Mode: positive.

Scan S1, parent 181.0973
111.969 3
121.101 3
135.068 4
135.080 4
139.087 12 C7H11N2O+ (C2H2O lost)
140.071 3 C7H10NO2+ (C2H3N lost)
153.066 2 C7H9N2O2+ (C2H4 lost)
153.102 3 C8H13N2O+ (CO lost)
163.087 46 C9H11N2O+ (H2O lost)
181.097 100 C9H13N2O2+ precursor
Interpretation: The ion is C9H13N2O2+. (p = 1.00). RT 1.1 min.

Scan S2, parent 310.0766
89.024 100 C3H5O3+
99.008 4 C4H3O3+
135.029 15 C4H7O5+ (C6H9NO5 lost)
159.029 6 C6H7O5+ (C4H9NO5 lost)
187.024 16 C7H7O6+ (C3H9NO4 lost)
205.035 9 C7H9O7+ (C3H7NO3 lost)
215.019 3
233.030 6 C8H9O8+ (C2H7NO2 lost)
Interpretation: Ion formula probably C10H16NO10+. (p = 0.61). RT 1.5 min.

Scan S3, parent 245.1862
83.086 4 C6H11+ (C6H14N2O3 lost)
100.076 3
100.112 93 C6H14N+ (C6H11NO3 lost)
117.139 6 C6H17N2+ (C6H8O3 lost)
209.165 22 C12H21N2O+ (2 H2O lost)
210.149 4 C12H20NO2+ (H2O + NH3 lost)
227.176 11 C12H23N2O2+ (H2O lost)
245.186 100 C12H25N2O3+ precursor
Interpretation: C12H25N2O3+; most likely C12H24N2O3 as [M+H]+. No structure assigned. (p = 0.99). RT 2.0 min.
Possible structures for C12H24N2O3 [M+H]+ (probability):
  6-(6-aminohexylamino)-6-oxohexanoic acid, NCCCCCCNC(=O)CCCCC(=O)O (in silico), p=22%
  something else, p=78%

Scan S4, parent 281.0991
120.066 10 C4H10NO3+ (C6H3N5O lost)
122.071 8 C6H8N3+ (C4H5N3O4 lost)
123.079 21 C6H9N3+•
136.062 100 C5H6N5+ (C5H7NO4 lost)
162.041 67 C6H4N5O+ (C4H9NO3 lost)
190.098 8
204.114 4
249.135 47
263.135 4
281.103 18 C10H13N6O4+ precursor
Interpretation: C10H13N6O4+; most likely C10H12N6O4 as [M+H]+. No structure assigned. (p = 0.99). RT 2.2 min.
Possible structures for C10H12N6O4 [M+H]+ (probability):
  3-hydroxy-2-(7H-purin-6-ylcarbamoylamino)butanoic acid, CC(O)C(NC(=O)Nc1ncnc2nc[nH]c12)C(=O)O, p=47%
  something else, p=53%

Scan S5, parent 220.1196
136.062 100 C5H6N5+ protonated adenine
148.062 4
185.082 10 C10H9N4+ (H2O + NH3 lost)
202.109 13 C10H12N5+ (H2O lost)
220.120 15 C10H14N5O+ precursor
Interpretation: Zeatin, CC(=CCNc1nc[nH]c2ncnc1-2)CO; C10H13N5O, [M+H]+. No standard was run. Class: Imidazopyrimidines. (p = 0.93). RT 2.3 min.
Possible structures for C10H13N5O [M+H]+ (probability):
  Zeatin, CC(=CCNc1nc[nH]c2ncnc1-2)CO, p=93%
  something else, p=7%

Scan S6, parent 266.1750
107.060 1
111.044 3 C6H7O2+ (C9H17NO lost)
124.076 3 C7H10NO+ (C8H14O2 lost)
167.082 3
180.138 4 C11H18NO+ (C4H6O2 lost)
181.146 2
198.113 16 C10H16NO3+ (C5H8 lost)
248.089 3
248.128 1
266.175 100 C15H24NO3+ precursor
Interpretation: Ion formula probably C15H24NO3+. (p = 0.65). RT 2.3 min.

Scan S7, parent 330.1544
200.092 18 C9H14NO4+ (C6H10O3 lost)
202.123 32 C13H16NO+ (C2H8O6 lost)
220.133 23 C13H18NO2+ (C2H6O5 lost)
230.118 20 C14H16NO2+ (CH8O5 lost)
248.128 75 C14H18NO3+ (CH6O4 lost)
266.139 76 C14H20NO4+ (CH2O2 + H2O lost)
276.123 19 C15H18NO4+ (3 H2O lost)
294.133 54 C15H20NO5+ (2 H2O lost)
312.144 100 C15H22NO6+ (H2O lost)
330.152 46 C15H24NO7+ precursor
Interpretation: C15H24NO7+; most likely C15H23NO7 as [M+H]+. No structure assigned. (p = 0.95). RT 2.4 min.

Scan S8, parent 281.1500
136.062 4
147.092 26 C9H11N2+ (C5H10O4 lost)
162.041 3
163.075 2 C10H11O2+ (C4H10N2O2 lost)
175.076 2 C11H11O2+ (C3H10N2O2 lost)
249.097 4
263.107 2
263.139 5 C14H19N2O3+ (H2O lost)
264.123 2 C14H18NO4+ (NH3 lost)
281.150 100 C14H21N2O4+ precursor
Interpretation: C14H21N2O4+; most likely C14H20N2O4 as [M+H]+. No structure assigned. (p = 0.72). RT 2.8 min.
Possible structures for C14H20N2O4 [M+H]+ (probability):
  Cc1cc2ncn(CC(O)C(O)C(O)CO)c2cc1C (in silico), p=19%
  something else, p=81%

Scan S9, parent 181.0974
94.065 3
121.084 4
122.060 35 C7H8NO+ (C2H5NO lost)
123.080 5 C8H11O+ (CH2N2O lost)
135.092 6 C8H11N2+ (CH2O2 lost)
136.076 32 C8H10NO+ (CH3NO lost)
153.102 6 C8H13N2O+ (CO lost)
163.087 100 C9H11N2O+ (H2O lost)
164.071 18 C9H10NO2+ (NH3 lost)
181.097 36 C9H13N2O2+ precursor
Interpretation: The ion is C9H13N2O2+. (p = 1.00). RT 2.9 min.

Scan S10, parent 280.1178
97.065 5 C6H9O+ (C8H9NO4 lost)
124.076 5 C7H10NO+ (C7H8O4 lost)
188.071 9 C11H10NO2+ (C3H8O3 lost)
189.079 7
202.086 4 C12H12NO2+ (C2H6O3 lost)
234.114 4
248.092 100 C13H14NO4+ (CH4O lost)
262.108 7 C14H16NO4+ (H2O lost)
280.118 60 C14H18NO5+ precursor
Interpretation: The ion is C14H18NO5+. (p = 1.00). RT 2.9 min.

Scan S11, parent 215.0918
81.070 89 C6H9+ (C4H6O5 lost)
107.086 12
109.065 100 C7H9O+ (C3H6O4 lost)
137.060 40 C8H9O2+ (C2H6O3 lost)
151.076 25 C9H11O2+ (CH2O2 + H2O lost)
155.071 41 C8H11O3+ (C2H4O2 lost)
169.086 28 C9H13O3+ (CH2O2 lost)
179.071 39 C10H11O3+ (2 H2O lost)
197.081 15 C10H13O4+ (H2O lost)
215.091 20 C10H15O5+ precursor
Interpretation: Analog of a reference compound (CC=CC(CC(=O)O)CC(=O)O); mass difference +42.0106, +C2H2O. 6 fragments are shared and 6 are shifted. Formula C10H14O5, [M+H]+. The link is tentative. RT 3.0 min.

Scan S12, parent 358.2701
87.044 24 C4H7O2+
89.060 50
100.112 35 C6H14N+
103.039 82 C4H7O3+
114.091 40 C6H12NO+
131.070 9 C6H11O3+
133.086 43
209.165 12 C12H21N2O+ (C6H15NO3 lost)
341.181 20
358.270 100 C18H36N3O4+ precursor
Interpretation: C18H36N3O4+; most likely C18H35N3O4 as [M+H]+. No structure assigned. (p = 0.96). RT 3.2 min.
Possible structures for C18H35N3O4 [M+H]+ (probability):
  6-[6-(6-aminohexanoylamino)hexanoylamino]hexanoic acid, NCCCCCC(=O)NCCCCCC(=O)NCCCCCC(=O)O, p=50%
  something else, p=50%

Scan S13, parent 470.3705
100.112 22 C6H14N+
182.154 2 C11H20NO+
209.165 15 C12H21N2O+
210.149 18 C12H20NO2+
226.191 4 C12H24N3O+
227.175 4 C12H23N2O2+
244.202 4 C12H26N3O2+
343.309 5
453.345 11 C24H45N4O4+ (NH3 lost)
470.370 100 C24H48N5O4+ precursor
Interpretation: C24H48N5O4+; most likely C24H47N5O4 as [M+H]+. No structure assigned. (p = 0.97). RT 3.4 min.

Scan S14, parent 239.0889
147.080 8 C10H11O+ (H5NaO4 lost)
151.075 8 C9H11O2+ (CH5NaO3 lost)
161.096 8
175.075 9
179.070 9 C10H11O3+ (H5NaO2 lost)
179.106 10
181.086 9 C10H13O3+ (H3NaO2 lost)
193.084 48 C9H14NaO3+ (CH2O2 lost)
221.080 12
239.089 100 C10H16NaO5+ precursor
Interpretation: C10H16NaO5+; most likely C10H16O5 as [M+Na]+. No structure assigned. (p = 0.91). RT 3.7 min.

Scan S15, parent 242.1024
136.076 4 C8H10NO+ (C3H6O4 lost)
164.070 6 C9H10NO2+ (C2H6O3 lost)
168.065 3
182.081 23 C9H12NO3+ (C2H4O2 lost)
192.066 23 C10H10NO3+ (CH6O2 lost)
210.076 100 C10H12NO4+ (CH4O lost)
242.098 5
Interpretation: C11H16NO5+; most likely C11H15NO5 as [M+H]+. No structure assigned. (p = 0.89). RT 3.8 min.

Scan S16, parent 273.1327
101.060 26 C5H9O2+ (C8H12O4 lost)
109.065 41 C7H9O+ (C6H12O5 lost)
111.044 24 C6H7O2+ (C7H14O4 lost)
121.101 21 C9H13+ (C4H8O6 lost)
123.081 18 C8H11O+ (C5H10O5 lost)
127.076 36 C7H11O2+ (C6H10O4 lost)
139.112 28 C9H15O+ (C4H6O5 lost)
167.107 15 C10H15O2+ (C3H6O4 lost)
169.086 100 C9H13O3+ (C4H8O3 lost)
273.131 35 C13H21O6+ precursor
Interpretation: The ion is C13H21O6+. (p = 0.99). RT 3.9 min.

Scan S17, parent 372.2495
100.112 16 C6H14N+
128.071 15 C6H10NO2+
182.154 29 C11H20NO+ (C7H14N2O4 lost)
210.149 100 C12H20NO2+ (C6H14N2O3 lost)
227.176 11 C12H23N2O2+ (C6H11NO3 lost)
228.160 20 C12H22NO3+ (C6H12N2O2 lost)
337.212 35 C18H29N2O4+ (H2O + NH3 lost)
354.239 15 C18H32N3O4+ (H2O lost)
355.223 16 C18H31N2O5+ (NH3 lost)
372.251 14 C18H34N3O5+ precursor
Interpretation: C18H34N3O5+; most likely C18H33N3O5 as [M+H]+. No structure assigned. Class: Fatty Acyls. (p = 0.76). RT 3.9 min.

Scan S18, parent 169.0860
79.054 8 C6H7+ (C3H6O3 lost)
81.070 38 C6H9+ (C3H4O3 lost)
95.086 15
109.065 100 C7H9O+ (C2H4O2 lost)
111.044 12 C6H7O2+ (C3H6O lost)
123.081 59 C8H11O+ (CH2O2 lost)
127.075 5 C7H11O2+ (C2H2O lost)
141.091 8
151.076 9 C9H11O2+ (H2O lost)
169.086 9 C9H13O3+ precursor
Interpretation: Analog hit: 3-hydroxy-4,6-nonadienoic acid | CCC=CC=CC(O)CC(=O)O | [M+H-H2O]+ | delta +15.9949 | +O. 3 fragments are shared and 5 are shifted. That gives C9H13O3+. Treat the relationship as a lead only. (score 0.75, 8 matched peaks) May be an in-source fragment of S16. RT 3.9 min.

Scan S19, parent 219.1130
132.081 4 C9H10N+ (C3H5NO2 lost)
159.092 77 C10H11N2+ (C2H4O2 lost)
160.076 100 C10H10NO+ (C2H5NO lost)
173.096 4
177.103 40 C10H13N2O+ (C2H2O lost)
201.103 25 C12H13N2O+ (H2O lost)
201.139 3
219.115 25 C12H15N2O2+ precursor
Interpretation: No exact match. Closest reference: C5:0 Serotonin, CCCCC(=O)NCCc1c[nH]c2ccc(O)cc12 ([M+H]+ 261.1598), shifted by -42.0470 (-C3H6). 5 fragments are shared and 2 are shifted. Likely C12H14N2O2, observed as [M+H]+. The scaffold is a hypothesis. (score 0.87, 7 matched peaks). RT 3.9 min.

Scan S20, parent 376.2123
85.065 7 C5H9O+
216.139 5 C14H18NO+ (C7H12O4 lost)
234.149 7 C14H20NO2+ (C7H10O3 lost)
258.149 12 C16H20NO2+ (C5H10O3 lost)
275.152 5 C16H21NO3+•
276.160 15 C16H22NO3+ (C5H8O2 lost)
316.191 5 C19H26NO3+ (C2H4O2 lost)
340.191 4 C21H26NO3+ (2 H2O lost)
358.202 15 C21H28NO4+ (H2O lost)
376.212 100 C21H30NO5+ precursor
Interpretation: The ion is C21H30NO5+. (p = 0.97). RT 3.9 min.

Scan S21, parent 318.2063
88.076 5 C4H10NO+
97.065 4 C6H9O+
101.060 4 C5H9O2+
219.102 4 C13H15O3+ (C6H13N lost)
244.170 12 C16H22NO+ (C3H6O2 lost)
245.178 42 C16H23NO+•
282.123 5
283.117 6
300.134 35
318.207 100 C19H28NO3+ precursor
Interpretation: The ion is C19H28NO3+. (p = 0.96). RT 4.0 min.

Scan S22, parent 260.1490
99.044 15 C5H7O2+ (C7H15NO3 lost)
100.076 100
109.065 10 C7H9O+ (C5H13NO4 lost)
111.044 11 C6H7O2+ (C6H15NO3 lost)
167.070 18 C9H11O3+ (C3H11NO2 lost)
179.107 21 C11H15O2+ (CH7NO3 lost)
197.117 13 C11H17O3+ (CH5NO2 lost)
207.102 15 C12H15O3+ (2 H2O + NH3 lost)
225.112 23 C12H17O4+ (H2O + NH3 lost)
243.123 16 C12H19O5+ (NH3 lost)
Interpretation: The ion is C12H22NO5+. (p = 0.98). RT 4.1 min.

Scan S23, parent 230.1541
106.065 3 C7H8N+ (C8H12O lost)
107.049 16 C7H7O+ (C8H13N lost)
109.065 1 C7H9O+ (C8H11N lost)
120.081 1 C8H10N+ (C7H10O lost)
121.089 16 C8H11N+•
124.076 4 C7H10NO+ (C8H10 lost)
148.111 2 C10H14N+ (C5H6O lost)
153.091 1
155.070 4
230.154 100 C15H20NO+ precursor
Interpretation: C15H20NO+; most likely C15H19NO as [M+H]+. No structure assigned. (p = 0.73). RT 4.3 min.

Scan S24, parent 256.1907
111.044 30 C6H7O2+ (C8H19NO lost)
178.086 3
196.096 4
203.071 4
210.113 3
220.170 6 C14H22NO+ (2 H2O lost)
221.082 7
224.092 5
238.180 36 C14H24NO2+ (H2O lost)
256.191 100 C14H26NO3+ precursor
Interpretation: The ion is C14H26NO3+. (p = 0.99). RT 4.3 min.

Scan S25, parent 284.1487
83.049 5 C5H7O+
111.044 18 C6H7O2+ (C8H15NO3 lost)
124.076 32 C7H10NO+ (C7H12O4 lost)
188.107 5 C12H14NO+ (C2H8O4 lost)
192.102 7 C11H14NO2+ (C3H8O3 lost)
234.113 22 C13H16NO3+ (CH6O2 lost)
248.128 8 C14H18NO3+ (2 H2O lost)
252.123 63 C13H18NO4+ (CH4O lost)
266.139 100 C14H20NO4+ (H2O lost)
284.150 9 C14H22NO5+ precursor
Interpretation: Ion formula probably C14H22NO5+. (p = 0.53). RT 4.4 min.

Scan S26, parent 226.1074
122.096 5 C8H12N+ (C3H4O4 lost)
134.060 4 C8H8NO+ (C3H8O3 lost)
148.076 4 C9H10NO+ (C2H6O3 lost)
152.071 100 C8H10NO2+ (C3H6O2 lost)
166.086 6 C9H12NO2+ (C2H4O2 lost)
184.970 4
194.081 78 C10H12NO3+ (CH4O lost)
197.076 4
206.094 4
226.108 21 C11H16NO4+ precursor
Interpretation: C11H16NO4+; most likely C11H15NO4 as [M+H]+. No structure assigned. (p = 0.89). RT 4.4 min.

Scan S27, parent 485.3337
100.112 19 C6H14N+
114.091 85 C6H12NO+
182.154 21 C11H20NO+
209.165 17 C12H21N2O+
210.149 100 C12H20NO2+
244.202 20 C12H26N3O2+
337.212 35 C18H29N2O4+ (C6H16N2O2 lost)
354.239 17 C18H32N3O4+ (C6H13NO2 lost)
468.307 20 C24H42N3O6+ (NH3 lost)
485.334 64 C24H45N4O6+ precursor
Interpretation: C24H45N4O6+; most likely C24H44N4O6 as [M+H]+. No structure assigned. (p = 0.98). RT 4.5 min.

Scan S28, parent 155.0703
81.070 8 C6H9+ (C2H2O3 lost)
83.049 20 C5H7O+ (C3H4O2 lost)
109.065 14 C7H9O+ (CH2O2 lost)
109.101 8
111.044 15 C6H7O2+ (C2H4O lost)
113.060 15 C6H9O2+ (C2H2O lost)
113.964 20
127.075 15 C7H11O2+ (CO lost)
131.974 12
155.070 100 C8H11O3+ precursor
Interpretation: The ion is C8H11O3+. May be an in-source fragment. (p = 0.99). RT 4.6 min.

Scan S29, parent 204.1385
91.054 53 C7H7+ (C6H11NO lost)
97.065 10 C6H9O+ (C7H9N lost)
105.070 5 C8H9+ (C5H9NO lost)
106.065 10 C7H8N+ (C6H10O lost)
117.070 9 C9H9+ (C4H9NO lost)
137.060 5
151.111 6 C10H15O+ (C3H3N lost)
159.117 18 C12H15+ (CH3NO lost)
169.123 14
204.139 100 C13H18NO+ precursor
Interpretation: The ion is C13H18NO+. (p = 0.97). RT 4.7 min.

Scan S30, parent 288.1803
103.039 13 C4H7O3+ (C10H19NO2 lost)
113.060 100 C6H9O2+ (C8H17NO3 lost)
123.081 15 C8H11O+ (C6H15NO4 lost)
123.117 13 C9H15+ (C5H11NO5 lost)
169.123 45 C10H17O2+ (C4H9NO3 lost)
192.066 10
224.092 10
235.133 15 C14H19O3+ (2 H2O + NH3 lost)
253.144 35 C14H21O4+ (H2O + NH3 lost)
271.154 9 C14H23O5+ (NH3 lost)
Interpretation: The ion is C14H26NO5+. (p = 1.00). RT 4.7 min.

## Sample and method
Organism or sample type: Pseudo-nitzschia galaxiae
Acquired on: Q-Exactive
Extract: filtered (DOM)
Material: culture dissolved organic matter
Study: Pseudonitzschia Metabolomes
Tags: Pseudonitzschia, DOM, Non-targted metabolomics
